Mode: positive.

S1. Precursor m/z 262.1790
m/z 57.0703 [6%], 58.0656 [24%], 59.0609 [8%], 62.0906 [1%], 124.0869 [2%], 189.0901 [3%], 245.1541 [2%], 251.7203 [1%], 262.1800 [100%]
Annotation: The ion is C16H24NO2+. RT 7.6 min.
Assigned peaks: m/z 57.0703 C4H9+; m/z 58.0656 C3H8N+; m/z 189.0901 C12H13O2+ (C4H11N lost); m/z 245.1541 C16H21O2+ (NH3 lost); m/z 262.1800 C16H24NO2+ (precursor)

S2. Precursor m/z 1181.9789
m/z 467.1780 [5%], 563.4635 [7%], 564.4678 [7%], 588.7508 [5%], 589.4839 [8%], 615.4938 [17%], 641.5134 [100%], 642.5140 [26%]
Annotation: No confident match or formula. RT 7.6 min.

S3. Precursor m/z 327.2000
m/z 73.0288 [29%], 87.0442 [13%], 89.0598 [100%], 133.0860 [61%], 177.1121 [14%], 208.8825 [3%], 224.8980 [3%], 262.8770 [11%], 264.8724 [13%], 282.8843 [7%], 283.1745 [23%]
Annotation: [M+H]+ of C14H30O8: heptaethylene glycol, OCCOCCOCCOCCOCCOCCOCCO, or an isomer much like it. RT 8.0 min.
Structure candidates for C14H30O8 [M+H]+, most likely first: 49% heptaethylene glycol, OCCOCCOCCOCCOCCOCCOCCO; 51% none of these
Assigned peaks: m/z 73.0288 C3H5O2+; m/z 87.0442 C4H7O2+; m/z 89.0598 C4H9O2+; m/z 133.0860 C6H13O3+; m/z 177.1121 C8H17O4+; m/z 283.1745 C12H27O7+ (C2H4O lost)

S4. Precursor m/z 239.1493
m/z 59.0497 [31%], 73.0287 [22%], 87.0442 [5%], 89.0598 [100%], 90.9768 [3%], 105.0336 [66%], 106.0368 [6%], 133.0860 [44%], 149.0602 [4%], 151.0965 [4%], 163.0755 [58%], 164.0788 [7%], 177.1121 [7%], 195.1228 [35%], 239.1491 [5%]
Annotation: The ion is C10H23O6+. May be an in-source fragment. RT 8.3 min.
Assigned peaks: m/z 59.0497 C3H7O+; m/z 73.0287 C3H5O2+; m/z 87.0442 C4H7O2+; m/z 89.0598 C4H9O2+; m/z 105.0336 C7H5O+; m/z 133.0860 C6H13O3+; m/z 151.0965 C6H15O4+ (C4H8O2 lost); m/z 177.1121 C8H17O4+ (C2H6O2 lost); m/z 195.1228 C8H19O5+ (C2H4O lost); m/z 239.1491 C10H23O6+ (precursor)

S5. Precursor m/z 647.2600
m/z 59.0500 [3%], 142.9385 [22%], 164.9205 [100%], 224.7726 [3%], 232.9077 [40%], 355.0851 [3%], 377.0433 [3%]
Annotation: Unassigned. RT 7.6 min.

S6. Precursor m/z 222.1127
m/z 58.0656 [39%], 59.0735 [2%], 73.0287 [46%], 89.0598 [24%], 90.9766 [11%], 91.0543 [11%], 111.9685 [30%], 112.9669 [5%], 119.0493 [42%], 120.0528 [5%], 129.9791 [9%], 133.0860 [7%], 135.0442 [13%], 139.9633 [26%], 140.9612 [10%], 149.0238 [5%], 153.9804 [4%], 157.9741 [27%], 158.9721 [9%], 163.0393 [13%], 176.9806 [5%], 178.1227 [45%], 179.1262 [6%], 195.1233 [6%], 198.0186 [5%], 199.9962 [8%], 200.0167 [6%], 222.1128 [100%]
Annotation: The ion is C12H16NO3+. RT 7.9 min.
Structure candidates for C12H16NO3 [M]+, most likely first: 10% C[N+](C)(C)CC(=O)c1ccc(C(=O)O)cc1 (in silico); 10% C[N+](C)(C)C(C(=O)O)C(=O)c1ccccc1 (in silico); 80% none of these
Assigned peaks: m/z 58.0656 C3H8N+; m/z 73.0287 C3H5O2+; m/z 91.0543 C7H7+; m/z 119.0493 C8H7O+; m/z 135.0442 C8H7O2+ (C4H9NO lost); m/z 149.0238 C8H5O3+ (C4H11N lost); m/z 163.0393 C9H7O3+ (C3H9N lost); m/z 178.1227 C11H16NO+ (CO2 lost); m/z 222.1128 C12H16NO3+ (precursor)

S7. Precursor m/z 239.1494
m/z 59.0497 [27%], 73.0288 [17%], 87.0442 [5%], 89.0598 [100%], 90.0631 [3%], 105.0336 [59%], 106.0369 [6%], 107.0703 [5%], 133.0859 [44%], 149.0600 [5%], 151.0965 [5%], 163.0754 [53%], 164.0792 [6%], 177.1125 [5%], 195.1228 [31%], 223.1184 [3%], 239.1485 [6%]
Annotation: The ion is C10H23O6+. May be an in-source fragment. RT 8.7 min.
Assigned peaks: m/z 59.0497 C3H7O+; m/z 73.0288 C3H5O2+; m/z 87.0442 C4H7O2+; m/z 89.0598 C4H9O2+; m/z 105.0336 C7H5O+; m/z 107.0703 C4H11O3+; m/z 133.0859 C6H13O3+; m/z 151.0965 C6H15O4+ (C4H8O2 lost); m/z 177.1125 C8H17O4+ (C2H6O2 lost); m/z 195.1228 C8H19O5+ (C2H4O lost); m/z 239.1485 C10H23O6+ (precursor)

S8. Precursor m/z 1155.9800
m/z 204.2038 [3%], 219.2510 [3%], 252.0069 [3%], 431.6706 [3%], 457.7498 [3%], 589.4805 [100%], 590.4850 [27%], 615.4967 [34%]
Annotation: No confident match or formula. RT 7.6 min.

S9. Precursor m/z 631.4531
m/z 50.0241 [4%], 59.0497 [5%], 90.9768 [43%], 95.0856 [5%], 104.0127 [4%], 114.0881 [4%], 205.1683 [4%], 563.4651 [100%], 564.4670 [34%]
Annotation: No annotation. RT 7.6 min.

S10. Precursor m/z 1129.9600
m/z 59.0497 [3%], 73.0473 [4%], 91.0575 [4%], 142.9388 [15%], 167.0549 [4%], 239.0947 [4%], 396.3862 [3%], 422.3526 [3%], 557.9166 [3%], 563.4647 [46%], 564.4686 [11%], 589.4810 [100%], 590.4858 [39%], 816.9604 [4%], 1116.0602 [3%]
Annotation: No confident match or formula. RT 7.6 min.

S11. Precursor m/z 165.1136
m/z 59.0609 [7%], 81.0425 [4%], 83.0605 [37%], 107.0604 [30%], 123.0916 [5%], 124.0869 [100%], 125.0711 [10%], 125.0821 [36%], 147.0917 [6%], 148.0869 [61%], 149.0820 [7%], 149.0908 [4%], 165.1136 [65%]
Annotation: The ion is C8H13N4+. RT 7.7 min.
Assigned peaks: m/z 59.0609 C2H7N2+; m/z 83.0605 C4H7N2+ (C4H6N2 lost); m/z 107.0604 C6H7N2+ (C2H6N2 lost); m/z 123.0916 C7H11N2+ (CH2N2 lost); m/z 124.0869 C6H10N3+ (C2H3N lost); m/z 125.0821 C5H9N4+ (C3H4 lost); m/z 148.0869 C8H10N3+ (NH3 lost); m/z 149.0820 C7H9N4+ (CH4 lost); m/z 165.1136 C8H13N4+ (precursor)

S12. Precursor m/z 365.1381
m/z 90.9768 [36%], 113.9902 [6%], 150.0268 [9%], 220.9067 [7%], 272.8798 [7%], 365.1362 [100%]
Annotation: Not annotated. RT 8.0 min.

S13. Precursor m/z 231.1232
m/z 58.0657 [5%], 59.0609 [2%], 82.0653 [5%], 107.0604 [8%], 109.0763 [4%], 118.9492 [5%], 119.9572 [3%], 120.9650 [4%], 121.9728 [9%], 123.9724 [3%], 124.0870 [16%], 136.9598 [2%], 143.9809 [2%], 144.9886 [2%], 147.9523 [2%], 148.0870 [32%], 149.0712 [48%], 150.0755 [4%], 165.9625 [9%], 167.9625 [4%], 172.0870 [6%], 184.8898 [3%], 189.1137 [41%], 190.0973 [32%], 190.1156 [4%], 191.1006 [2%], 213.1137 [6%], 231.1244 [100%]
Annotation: The ion is C12H15N4O+. RT 7.7 min.
Assigned peaks: m/z 58.0657 C3H8N+; m/z 59.0609 C2H7N2+; m/z 82.0653 C5H8N+; m/z 107.0604 C6H7N2+; m/z 109.0763 C6H9N2+; m/z 124.0870 C6H10N3+; m/z 148.0870 C8H10N3+ (C4H5NO lost); m/z 149.0712 C8H9N2O+ (C4H6N2 lost); m/z 172.0870 C10H10N3+ (C2H5NO lost); m/z 189.1137 C10H13N4+ (C2H2O lost); m/z 190.0973 C10H12N3O+ (C2H3N lost); m/z 213.1137 C12H13N4+ (H2O lost); m/z 231.1244 C12H15N4O+ (precursor)

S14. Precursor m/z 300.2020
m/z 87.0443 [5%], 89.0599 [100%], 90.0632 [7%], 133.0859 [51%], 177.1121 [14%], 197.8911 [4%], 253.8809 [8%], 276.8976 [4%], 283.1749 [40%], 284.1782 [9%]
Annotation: Hexaethylene glycol, OCCOCCOCCOCCOCCOCCO; C12H26O7, [M+NH4]+. No standard was run. Class: Organooxygen compounds. RT 8.2 min.
Structure candidates for C12H26O7 [M+NH4]+, most likely first: 92% Hexaethylene glycol, OCCOCCOCCOCCOCCOCCO; 8% none of these
Assigned peaks: m/z 87.0443 C4H7O2+; m/z 89.0599 C4H9O2+; m/z 133.0859 C6H13O3+; m/z 283.1749 C12H27O7+ (NH3 lost)

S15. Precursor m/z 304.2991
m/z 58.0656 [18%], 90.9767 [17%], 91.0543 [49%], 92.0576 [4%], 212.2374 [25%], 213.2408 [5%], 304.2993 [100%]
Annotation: [M]+ of C21H38N: Benzododecinium, CCCCCCCCCCCC[N+](C)(C)Cc1ccccc1, or an isomer much like it. Class: Benzene and substituted derivatives. RT 7.7 min.
Structure candidates for C21H38N [M]+, most likely first: 47% Benzododecinium, CCCCCCCCCCCC[N+](C)(C)Cc1ccccc1; 53% none of these
Assigned peaks: m/z 58.0656 C3H8N+; m/z 91.0543 C7H7+; m/z 212.2374 C14H30N+ (C7H8 lost); m/z 304.2993 C21H38N+ (precursor)

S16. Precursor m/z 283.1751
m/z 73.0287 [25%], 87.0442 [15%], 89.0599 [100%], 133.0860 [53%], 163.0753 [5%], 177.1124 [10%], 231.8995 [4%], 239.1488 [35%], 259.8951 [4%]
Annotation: Formula C12H26O7, ion [M+H]+. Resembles Hexaethylene glycol (OCCOCCOCCOCCOCCOCCO) but not peak for peak; possibly an isomer. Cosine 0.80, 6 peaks. RT 8.0 min.
Assigned peaks: m/z 87.0442 C4H7O2+; m/z 89.0599 C4H9O2+; m/z 133.0860 C6H13O3+; m/z 177.1124 C8H17O4+; m/z 239.1488 C10H23O6+ (C2H4O lost)

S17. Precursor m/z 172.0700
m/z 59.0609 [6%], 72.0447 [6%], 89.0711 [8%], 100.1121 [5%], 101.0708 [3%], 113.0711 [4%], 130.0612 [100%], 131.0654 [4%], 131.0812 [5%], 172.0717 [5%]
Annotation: C6H10N3O3+; most likely C6H9N3O3 as [M+H]+. No structure assigned. RT 7.7 min.
Assigned peaks: m/z 59.0609 C2H7N2+; m/z 72.0447 C3H6NO+; m/z 89.0711 C3H9N2O+ (C3HNO2 lost); m/z 113.0711 C5H9N2O+ (CHNO2 lost); m/z 130.0612 C4H8N3O2+ (C2H2O lost); m/z 172.0717 C6H10N3O3+ (precursor)

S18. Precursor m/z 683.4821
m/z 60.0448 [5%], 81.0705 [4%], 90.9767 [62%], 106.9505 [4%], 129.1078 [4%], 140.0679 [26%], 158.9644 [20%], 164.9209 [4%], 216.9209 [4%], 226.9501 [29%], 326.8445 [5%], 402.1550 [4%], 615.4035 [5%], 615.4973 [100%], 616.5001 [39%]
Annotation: No annotation. RT 7.7 min.

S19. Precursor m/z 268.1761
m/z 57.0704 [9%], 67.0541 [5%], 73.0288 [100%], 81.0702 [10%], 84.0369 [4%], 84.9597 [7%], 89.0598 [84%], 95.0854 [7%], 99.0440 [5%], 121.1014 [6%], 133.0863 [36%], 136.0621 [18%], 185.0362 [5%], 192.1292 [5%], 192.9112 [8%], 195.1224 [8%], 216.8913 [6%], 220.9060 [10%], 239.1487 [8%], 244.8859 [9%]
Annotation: C11H26NO6+; most likely C11H22O6 as [M+NH4]+. No structure assigned. RT 8.2 min.
Structure candidates for C11H22O6 [M+NH4]+, most likely first: 10% CCOCCOCCOCCOCCOC=O (in silico); 9% 3-[2-[2-[2-(2-hydroxyethoxy)ethoxy]ethoxy]ethoxy]propanal, O=CCCOCCOCCOCCOCCO; 4% 2-[2-[2-[2-(oxiran-2-ylmethoxy)ethoxy]ethoxy]ethoxy]ethanol, OCCOCCOCCOCCOCC1CO1; 77% none of these
Assigned peaks: m/z 57.0704 C4H9+; m/z 67.0541 C5H7+; m/z 73.0288 C3H5O2+; m/z 81.0702 C6H9+; m/z 89.0598 C4H9O2+; m/z 95.0854 C7H11+; m/z 99.0440 C5H7O2+; m/z 121.1014 C9H13+; m/z 133.0863 C6H13O3+; m/z 195.1224 C8H19O5+ (C3H7NO lost); m/z 239.1487 C10H23O6+ (CH3N lost)

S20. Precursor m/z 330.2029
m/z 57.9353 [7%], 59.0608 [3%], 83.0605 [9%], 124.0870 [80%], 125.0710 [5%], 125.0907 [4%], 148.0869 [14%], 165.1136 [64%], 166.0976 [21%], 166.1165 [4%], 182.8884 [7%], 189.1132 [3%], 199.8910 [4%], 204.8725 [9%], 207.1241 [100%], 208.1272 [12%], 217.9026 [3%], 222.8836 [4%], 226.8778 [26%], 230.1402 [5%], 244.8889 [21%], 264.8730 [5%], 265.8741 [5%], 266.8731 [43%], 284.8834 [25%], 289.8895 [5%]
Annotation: No annotation. RT 7.7 min.

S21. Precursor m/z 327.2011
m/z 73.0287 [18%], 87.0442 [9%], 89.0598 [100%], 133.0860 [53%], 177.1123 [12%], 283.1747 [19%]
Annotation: [M+H]+ of C14H30O8: heptaethylene glycol, OCCOCCOCCOCCOCCOCCOCCO, or an isomer much like it. RT 8.3 min.
Structure candidates for C14H30O8 [M+H]+, most likely first: 50% heptaethylene glycol, OCCOCCOCCOCCOCCOCCOCCO; 50% none of these
Assigned peaks: m/z 73.0287 C3H5O2+; m/z 87.0442 C4H7O2+; m/z 89.0598 C4H9O2+; m/z 133.0860 C6H13O3+; m/z 177.1123 C8H17O4+; m/z 283.1747 C12H27O7+ (C2H4O lost)

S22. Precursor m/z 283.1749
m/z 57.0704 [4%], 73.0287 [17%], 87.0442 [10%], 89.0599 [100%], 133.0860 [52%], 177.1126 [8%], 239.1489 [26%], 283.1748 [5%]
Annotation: C12H26O7, [M+H]+: Hexaethylene glycol or an isomer (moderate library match). OCCOCCOCCOCCOCCOCCO. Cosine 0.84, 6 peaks. Possibly an in-source product of S21. RT 8.3 min.
Assigned peaks: m/z 87.0442 C4H7O2+; m/z 89.0599 C4H9O2+; m/z 133.0860 C6H13O3+; m/z 177.1126 C8H17O4+; m/z 239.1489 C10H23O6+ (C2H4O lost); m/z 283.1748 C12H27O7+ (precursor)

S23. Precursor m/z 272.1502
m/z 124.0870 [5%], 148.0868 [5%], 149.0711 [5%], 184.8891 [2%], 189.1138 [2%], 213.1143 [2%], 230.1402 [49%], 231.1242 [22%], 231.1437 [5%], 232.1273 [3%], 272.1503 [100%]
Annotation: The ion is C14H18N5O+. This ion alone may not settle the call. RT 7.7 min.
Assigned peaks: m/z 124.0870 C6H10N3+; m/z 148.0868 C8H10N3+; m/z 149.0711 C8H9N2O+; m/z 189.1138 C10H13N4+ (C4H5NO lost); m/z 213.1143 C12H13N4+ (C2H5NO lost); m/z 230.1402 C12H16N5+ (C2H2O lost); m/z 231.1242 C12H15N4O+ (C2H3N lost); m/z 272.1503 C14H18N5O+ (precursor)

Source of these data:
Organism or sample type: Homo sapiens
Acquired on: Q Exactive
Sample: method: C18 reverse phase, positive ESI, Q Exactive; material: feces; extract: ethanol-water (9:1); time: day 5
Keywords: SEED, untargeted metabolomics, fecal
